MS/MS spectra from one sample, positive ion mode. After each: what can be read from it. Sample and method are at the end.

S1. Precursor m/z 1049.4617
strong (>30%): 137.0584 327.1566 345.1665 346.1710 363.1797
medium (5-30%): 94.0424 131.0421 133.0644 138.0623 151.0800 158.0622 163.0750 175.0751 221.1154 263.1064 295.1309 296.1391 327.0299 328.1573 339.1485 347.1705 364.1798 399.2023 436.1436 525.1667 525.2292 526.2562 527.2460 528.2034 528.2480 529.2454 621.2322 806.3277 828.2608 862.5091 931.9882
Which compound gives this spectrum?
Composition C52H73O22+; not identified further. It comes off at 2.9 min.
Candidates for C26H36O11 [2M+H]+, with the chance of each: Secoisolariciresinol monoglucoside, COc1cc(CC(CO)C(COC2OC(CO)C(O)C(O)C2O)Cc2ccc(O)c(OC)c2)ccc1O: 30%; COc1cc(CC(CO)C(CO)Cc2ccc(OC3OC(CO)C(O)C(O)C3O)c(OC)c2)ccc1O: 5%; something else: 65%
Annotated peaks: 133.0644 C9H9O+; 137.0584 C8H9O2+; 163.0750 C10H11O2+; 175.0751 C11H11O2+; 221.1154 C13H17O3+; 263.1064 C18H15O2+; 295.1309 C19H19O3+; 327.1566 C20H23O4+; 345.1665 C20H25O5+; 363.1797 C20H27O6+; 399.2023 C20H31O8+

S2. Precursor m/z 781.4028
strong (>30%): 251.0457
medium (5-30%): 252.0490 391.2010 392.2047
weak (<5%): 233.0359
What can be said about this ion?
Composition C44H63O8P2+; not identified further. It comes off at 7.5 min.
Candidates for C22H31O4P [2M+H]+, with the chance of each: Isodecyl diphenyl phosphate, CC(C)CCCCCCCOP(=O)(Oc1ccccc1)Oc1ccccc1: 30%; decyl diphenyl phosphate, CCCCCCCCCCOP(=O)(Oc1ccccc1)Oc1ccccc1: 11%; diphenyl 2-propylheptyl phosphate, CCCCCC(CCC)COP(=O)(Oc1ccccc1)Oc1ccccc1: 3%; 3,7-dimethyloctyl diphenyl phosphate, CC(C)CCCC(C)CCOP(=O)(Oc1ccccc1)Oc1ccccc1: 3%; something else: 53%

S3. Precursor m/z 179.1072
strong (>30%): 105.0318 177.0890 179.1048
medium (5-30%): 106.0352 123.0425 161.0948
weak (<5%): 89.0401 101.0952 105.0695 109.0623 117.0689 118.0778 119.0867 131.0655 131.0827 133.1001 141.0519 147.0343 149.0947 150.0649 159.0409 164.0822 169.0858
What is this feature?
Likely formula C11H14O2 ([M+H]+, ion C11H15O2+). It comes off at 4.7 min.
Candidates for C11H14O2 [M+H]+, with the chance of each: Isobutyl benzoate, CC(C)COC(=O)c1ccccc1: 19%; Butyl benzoate, CCCCOC(=O)c1ccccc1: 13%; 4-tert-Butylbenzoic acid, CC(C)(C)c1ccc(C(=O)O)cc1: 13%; tert-Butyl benzoate, CC(C)(C)OC(=O)c1ccccc1: 3%; something else: 52%
Annotated peaks: 105.0318 C7H5O+ loss of C4H10O; 105.0695 C8H9+ loss of C3H6O2; 109.0623 C7H9O+ loss of C4H6O; 117.0689 C9H9+ loss of C2H6O2; 119.0867 C9H11+ loss of C2H4O2; 123.0425 C7H7O2+ loss of C4H8; 133.1001 C10H13+ loss of CH2O2; 149.0947 C10H13O+ loss of CH2O; 161.0948 C11H13O+ loss of H2O; 179.1048 C11H15O2+ precursor

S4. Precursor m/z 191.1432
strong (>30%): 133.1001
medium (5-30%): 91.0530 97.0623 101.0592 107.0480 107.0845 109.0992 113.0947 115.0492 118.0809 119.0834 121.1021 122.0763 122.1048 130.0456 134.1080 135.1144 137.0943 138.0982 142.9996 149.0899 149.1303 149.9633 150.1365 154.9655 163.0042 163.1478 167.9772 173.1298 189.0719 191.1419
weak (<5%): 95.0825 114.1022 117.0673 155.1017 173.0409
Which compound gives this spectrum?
Composition C13H19O+; not identified further. It comes off at 3.5 min.
Annotated peaks: 91.0530 C7H7+; 97.0623 C6H9O+ loss of C7H10; 107.0480 C7H7O+ loss of C6H12; 107.0845 C8H11+ loss of C5H8O; 109.0992 C8H13+ loss of C5H6O; 113.0947 C7H13O+ loss of C6H6; 119.0834 C9H11+ loss of C4H8O; 121.1021 C9H13+ loss of C4H6O; 133.1001 C10H13+ loss of C3H6O; 135.1144 C10H15+ loss of C3H4O; 137.0943 C9H13O+ loss of C4H6; 149.1303 C11H17+ loss of C2H2O; 163.1478 C12H19+ loss of CO; 173.1298 C13H17+ loss of H2O; 191.1419 C13H19O+ precursor

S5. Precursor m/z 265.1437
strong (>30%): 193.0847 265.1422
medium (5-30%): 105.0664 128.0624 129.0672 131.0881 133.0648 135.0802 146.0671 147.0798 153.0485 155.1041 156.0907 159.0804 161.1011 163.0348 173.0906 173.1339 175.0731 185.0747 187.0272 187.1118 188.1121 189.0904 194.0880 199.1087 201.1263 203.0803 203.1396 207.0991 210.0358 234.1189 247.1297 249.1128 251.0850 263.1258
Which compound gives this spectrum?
Composition C15H21O4+; not identified further. It comes off at 2.5 min.
Annotated peaks: 133.0648 C9H9O+; 135.0802 C9H11O+; 147.0798 C10H11O+; 155.1041 C9H15O2+; 159.0804 C11H11O+; 175.0731 C11H11O2+ loss of C4H10O2; 187.1118 C13H15O+ loss of C2H6O3; 189.0904 C12H13O2+ loss of C3H8O2; 193.0847 C11H13O3+ loss of C4H8O; 199.1087 C14H15O+ loss of CH6O3; 201.1263 C14H17O+ loss of CH2O2 + H2O; 203.1396 C14H19O+ loss of CH2O3; 207.0991 C12H15O3+ loss of C3H6O; 247.1297 C15H19O3+ loss of H2O; 249.1128 C14H17O4+ loss of CH4; 265.1422 C15H21O4+ precursor

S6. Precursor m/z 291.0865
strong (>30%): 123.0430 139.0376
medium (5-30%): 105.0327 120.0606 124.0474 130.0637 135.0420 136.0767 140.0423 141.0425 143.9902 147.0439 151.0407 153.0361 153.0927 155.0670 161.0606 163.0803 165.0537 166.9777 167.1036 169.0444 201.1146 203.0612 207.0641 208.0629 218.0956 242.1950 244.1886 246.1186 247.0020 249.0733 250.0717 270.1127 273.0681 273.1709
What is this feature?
Composition C15H15O6+; not identified further. It comes off at 1.6 min.
Candidates for C15H14O6 [M+H]+, with the chance of each: epicatechin, Oc1cc(O)c2c(c1)OC(c1ccc(O)c(O)c1)C(O)C2: 24%; 3`,4,4`,5,7-Pentahydroxyflavan, Oc1cc(O)c2c(c1)OC(c1ccc(O)c(O)c1)CC2O: 5%; 2-(2,3-dihydroxyphenyl)-3,4-dihydro-2H-chromene-3,5,7-triol, Oc1cc(O)c2c(c1)OC(c1cccc(O)c1O)C(O)C2: 5%; something else: 66%
Annotated peaks: 105.0327 C7H5O+; 123.0430 C7H7O2+; 135.0420 C8H7O2+; 139.0376 C7H7O3+; 147.0439 C9H7O2+; 161.0606 C10H9O2+; 165.0537 C9H9O3+; 207.0641 C11H11O4+ loss of C4H4O2; 249.0733 C13H13O5+ loss of C2H2O

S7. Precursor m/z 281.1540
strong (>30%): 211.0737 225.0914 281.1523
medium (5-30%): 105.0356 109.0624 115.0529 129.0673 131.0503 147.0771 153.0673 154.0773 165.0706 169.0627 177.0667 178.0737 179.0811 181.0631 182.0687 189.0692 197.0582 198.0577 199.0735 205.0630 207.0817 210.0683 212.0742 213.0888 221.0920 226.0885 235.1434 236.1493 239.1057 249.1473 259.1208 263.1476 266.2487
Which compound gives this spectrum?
Composition C19H21O2+; not identified further. It comes off at 4.5 min.
Candidates for C19H20O2 [M+H]+, with the chance of each: 4-O-Methylhonokiol, C=CCc1ccc(O)c(-c2ccc(OC)c(CC=C)c2)c1: 31%; 2-(4-methoxy-3-prop-2-enylphenyl)-6-prop-2-enylphenol, C=CCc1cc(-c2cccc(CC=C)c2O)ccc1OC: 7%; 4-(4-methoxy-3-prop-2-enylphenyl)-2-prop-2-enylphenol, C=CCc1cc(-c2ccc(OC)c(CC=C)c2)ccc1O: 6%; [1,1'-Biphenyl]-4-ol, 2'-methoxy-3,5'-di-2-propenyl-, C=CCc1ccc(OC)c(-c2ccc(O)c(CC=C)c2)c1: 4%; something else: 52%
Annotated peaks: 109.0624 C7H9O+; 115.0529 C9H7+; 129.0673 C10H9+; 153.0673 C12H9+; 165.0706 C13H9+; 169.0627 C12H9O+; 181.0631 C13H9O+; 197.0582 C13H9O2+ loss of C6H12; 199.0735 C13H11O2+ loss of C6H10; 207.0817 C15H11O+ loss of C4H10O; 211.0737 C14H11O2+ loss of C5H10; 213.0888 C14H13O2+ loss of C5H8; 225.0914 C15H13O2+ loss of C4H8; 239.1057 C16H15O2+ loss of C3H6; 281.1523 C19H21O2+ precursor

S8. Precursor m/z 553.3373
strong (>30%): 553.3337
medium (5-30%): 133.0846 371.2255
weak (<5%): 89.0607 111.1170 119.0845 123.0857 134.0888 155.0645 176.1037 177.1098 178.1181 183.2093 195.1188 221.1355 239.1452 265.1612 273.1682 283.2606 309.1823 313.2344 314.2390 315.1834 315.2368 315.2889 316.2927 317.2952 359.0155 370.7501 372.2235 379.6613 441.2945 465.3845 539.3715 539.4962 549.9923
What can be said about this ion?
Likely formula C28H50O9 ([M+Na]+, ion C28H50NaO9+). This ion alone may not settle the call. It comes off at 6.9 min.
Annotated peaks: 89.0607 C4H9O2+; 111.1170 C8H15+; 119.0845 C9H11+; 133.0846 C6H13O3+; 177.1098 C8H17O4+; 183.2093 C13H27+; 221.1355 C10H21O5+; 239.1452 C10H23O6+; 265.1612 C12H25O6+; 283.2606 C18H35O2+; 315.2889 C19H39O3+; 371.2255 C16H35O9+; 553.3337 C28H50NaO9+ precursor

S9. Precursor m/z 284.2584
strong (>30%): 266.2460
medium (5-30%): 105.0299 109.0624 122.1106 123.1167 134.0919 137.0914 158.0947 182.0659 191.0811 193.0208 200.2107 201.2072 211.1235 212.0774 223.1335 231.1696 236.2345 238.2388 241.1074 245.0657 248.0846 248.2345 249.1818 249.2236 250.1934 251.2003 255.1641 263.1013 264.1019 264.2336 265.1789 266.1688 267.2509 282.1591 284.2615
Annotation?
Composition C17H34NO2+; not identified further. It comes off at 4.4 min.
Annotated peaks: 109.0624 C7H9O+; 123.1167 C9H15+; 236.2345 C16H30N+ loss of CH4O2; 248.2345 C17H30N+ loss of 2 H2O; 266.2460 C17H32NO+ loss of H2O

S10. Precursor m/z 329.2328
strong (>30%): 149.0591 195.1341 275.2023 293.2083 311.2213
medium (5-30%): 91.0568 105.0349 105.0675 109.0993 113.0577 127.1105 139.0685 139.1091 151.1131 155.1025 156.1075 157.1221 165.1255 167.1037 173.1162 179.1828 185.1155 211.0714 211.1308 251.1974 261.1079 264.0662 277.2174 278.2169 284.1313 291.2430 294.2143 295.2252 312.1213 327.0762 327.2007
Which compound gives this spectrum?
Composition C18H33O5+; not identified further. It comes off at 4.4 min.
Annotated peaks: 105.0675 C8H9+; 109.0993 C8H13+; 113.0577 C6H9O2+; 127.1105 C8H15O+; 139.1091 C9H15O+; 149.0591 C9H9O2+; 157.1221 C9H17O2+; 165.1255 C11H17O+; 173.1162 C9H17O3+; 185.1155 C10H17O3+; 211.1308 C12H19O3+; 251.1974 C16H27O2+ loss of C2H6O3; 293.2083 C18H29O3+ loss of 2 H2O; 311.2213 C18H31O4+ loss of H2O

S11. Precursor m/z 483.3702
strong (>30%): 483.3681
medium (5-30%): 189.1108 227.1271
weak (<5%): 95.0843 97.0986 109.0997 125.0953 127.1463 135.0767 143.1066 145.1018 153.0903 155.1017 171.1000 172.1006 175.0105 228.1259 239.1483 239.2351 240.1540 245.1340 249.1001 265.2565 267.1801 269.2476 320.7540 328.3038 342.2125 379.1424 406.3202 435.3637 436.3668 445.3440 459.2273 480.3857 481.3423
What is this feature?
Composition C28H51O6+; not identified further. Possibly formed in the source. It comes off at 7.9 min.
Annotated peaks: 95.0843 C7H11+; 109.0997 C8H13+; 125.0953 C8H13O+; 127.1463 C9H19+; 143.1066 C8H15O2+; 145.1018 C11H13+; 153.0903 C9H13O2+; 171.1000 C9H15O3+; 189.1108 C9H17O4+; 227.1271 C12H19O4+; 239.1483 C10H23O6+; 239.2351 C16H31O+; 245.1340 C12H21O5+; 267.1801 C12H27O6+; 269.2476 C17H33O2+; 483.3681 C28H51O6+ precursor

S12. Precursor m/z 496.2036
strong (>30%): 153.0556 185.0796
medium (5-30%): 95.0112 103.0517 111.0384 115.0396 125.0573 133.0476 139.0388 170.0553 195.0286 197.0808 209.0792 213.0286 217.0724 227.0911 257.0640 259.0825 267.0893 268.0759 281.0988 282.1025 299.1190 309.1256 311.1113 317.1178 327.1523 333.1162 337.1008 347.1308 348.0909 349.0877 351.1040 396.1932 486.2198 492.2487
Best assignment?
Composition C20H34NO13+; not identified further. It comes off at 2.1 min.
Annotated peaks: 95.0112 C5H3O2+; 115.0396 C5H7O3+; 125.0573 C7H9O2+; 133.0476 C5H9O4+; 139.0388 C7H7O3+; 185.0796 C9H13O4+; 195.0286 C9H7O5+; 197.0808 C10H13O4+; 209.0792 C11H13O4+; 227.0911 C11H15O5+; 257.0640 C11H13O7+; 268.0759 C19H10NO+; 317.1178 C14H21O8+; 333.1162 C14H21O9+; 347.1308 C15H23O9+; 348.0909 C13H18NO10+; 349.0877 C17H17O8+; 351.1040 C17H19O8+

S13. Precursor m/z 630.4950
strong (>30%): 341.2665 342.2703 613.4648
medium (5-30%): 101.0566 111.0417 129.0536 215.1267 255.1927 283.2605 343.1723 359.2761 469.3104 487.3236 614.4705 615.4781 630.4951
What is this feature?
Likely formula C35H64O8 ([M+NH4]+, ion C35H68NO8+). It comes off at 9.3 min.
Annotated peaks: 111.0417 C6H7O2+; 129.0536 C6H9O3+; 215.1267 C11H19O4+; 255.1927 C15H27O3+; 283.2605 C18H35O2+; 341.2665 C20H37O4+; 343.1723 C17H27O7+; 359.2761 C20H39O5+; 487.3236 C26H47O8+; 613.4648 C35H65O8+ loss of NH3; 630.4951 C35H68NO8+ precursor

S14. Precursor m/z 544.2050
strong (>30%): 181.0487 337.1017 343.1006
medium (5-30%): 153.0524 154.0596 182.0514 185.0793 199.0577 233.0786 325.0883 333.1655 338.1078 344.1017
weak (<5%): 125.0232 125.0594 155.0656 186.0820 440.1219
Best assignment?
Composition C24H34NO13+; not identified further. It comes off at 3.2 min.
Annotated peaks: 125.0232 C6H5O3+; 125.0594 C7H9O2+; 153.0524 C8H9O3+; 181.0487 C9H9O4+; 185.0793 C9H13O4+; 199.0577 C9H11O5+; 233.0786 C13H13O4+; 325.0883 C15H17O8+; 333.1655 C19H25O5+; 343.1006 C15H19O9+

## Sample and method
Species: Homo sapiens
Instrument: maXis
Study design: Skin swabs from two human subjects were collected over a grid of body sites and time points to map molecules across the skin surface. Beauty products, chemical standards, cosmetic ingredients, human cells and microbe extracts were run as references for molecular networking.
Sample metadata: material: skin swab
Title: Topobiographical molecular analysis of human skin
